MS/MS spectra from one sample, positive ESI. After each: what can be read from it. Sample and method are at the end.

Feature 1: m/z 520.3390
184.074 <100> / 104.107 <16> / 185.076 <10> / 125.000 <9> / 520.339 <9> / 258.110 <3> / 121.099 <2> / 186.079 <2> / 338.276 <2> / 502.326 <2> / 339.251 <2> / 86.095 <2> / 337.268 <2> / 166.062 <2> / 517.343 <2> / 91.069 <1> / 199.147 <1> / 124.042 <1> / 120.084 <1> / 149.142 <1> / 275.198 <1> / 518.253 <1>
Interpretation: Fragments are those of a lysophosphatidylcholine. Mass fits LPC 18:2, C26H50NO7P, as [M+H]+. Retention time: 3.4 min.
Fragment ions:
- m/z 104.107 C5H14NO+
- m/z 125.000 C2H6O4P+
- m/z 184.074 C5H15NO4P+
- m/z 520.339 C26H51NO7P+ precursor

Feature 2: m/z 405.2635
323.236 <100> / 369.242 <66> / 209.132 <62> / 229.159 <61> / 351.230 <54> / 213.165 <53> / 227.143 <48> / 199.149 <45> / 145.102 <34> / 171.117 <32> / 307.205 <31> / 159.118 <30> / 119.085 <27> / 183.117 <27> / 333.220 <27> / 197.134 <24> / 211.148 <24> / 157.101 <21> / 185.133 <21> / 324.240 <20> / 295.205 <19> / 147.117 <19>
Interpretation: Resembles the [M+H-H2O]+ spectrum of 3-alpha-7-beta-12-keto (CC(CCC(=O)O)C1CCC2C3C(O)CC4CC(O)CCC4(C)C3CC(=O)C12C, m/z 389.2686); the precursor differs by +O. 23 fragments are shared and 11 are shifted. Ion formula C24H37O5+. The link is tentative. Retention time: 2.4 min.
Fragment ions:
- m/z 119.085 C9H11+
- m/z 145.102 C11H13+
- m/z 147.117 C11H15+
- m/z 157.101 C12H13+
- m/z 159.118 C12H15+
- m/z 171.117 C13H15+
- m/z 183.117 C14H15+
- m/z 185.133 C14H17+
- m/z 197.134 C15H17+
- m/z 199.149 C15H19+
- m/z 209.132 C16H17+
- m/z 211.148 C16H19+
- m/z 213.165 C16H21+
- m/z 227.143 C16H19O+
- m/z 229.159 C16H21O+
- m/z 295.205 C21H27O+
- m/z 323.236 C23H31O+ (CH6O4 lost)
- m/z 333.220 C24H29O+ (H8O4 lost)
- m/z 351.230 C24H31O2+ (3 H2O lost)
- m/z 369.242 C24H33O3+ (2 H2O lost)

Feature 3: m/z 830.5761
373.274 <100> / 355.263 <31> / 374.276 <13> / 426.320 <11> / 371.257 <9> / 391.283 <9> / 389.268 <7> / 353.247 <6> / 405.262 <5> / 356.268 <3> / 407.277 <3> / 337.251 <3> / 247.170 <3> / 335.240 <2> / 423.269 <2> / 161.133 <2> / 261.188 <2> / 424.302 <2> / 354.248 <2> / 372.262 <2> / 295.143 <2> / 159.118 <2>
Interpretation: The ion is C48H80NO10+. This ion alone may not settle the call. (p = 0.91). Retention time: 2.6 min.
Fragment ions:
- m/z 353.247 C24H33O2+
- m/z 355.263 C24H35O2+
- m/z 371.257 C24H35O3+
- m/z 373.274 C24H37O3+
- m/z 389.268 C24H37O4+
- m/z 391.283 C24H39O4+
- m/z 426.320 C24H44NO5+

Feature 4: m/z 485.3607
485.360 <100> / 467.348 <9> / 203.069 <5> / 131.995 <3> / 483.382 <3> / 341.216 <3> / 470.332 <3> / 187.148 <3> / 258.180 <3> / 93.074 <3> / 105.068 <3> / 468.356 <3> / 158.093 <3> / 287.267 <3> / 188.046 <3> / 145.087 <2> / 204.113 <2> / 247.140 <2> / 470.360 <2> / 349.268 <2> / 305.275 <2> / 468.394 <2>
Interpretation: The ion is C29H50NaO4+. This ion alone may not settle the call. (p = 0.94). Retention time: 6.1 min.
Fragment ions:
- m/z 145.087 C7H13O3+
- m/z 203.069 C10H12NaO3+
- m/z 467.348 C29H48NaO3+ (H2O lost)
- m/z 468.356 C29H49NaO3+•
- m/z 485.360 C29H50NaO4+ precursor

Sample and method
Sample origin: Mus musculus
Instrument: impact
Genotype: ApoE knockout
Material: feces
Project: ApoE-Knockout Mice Hypoxia Antibiotics
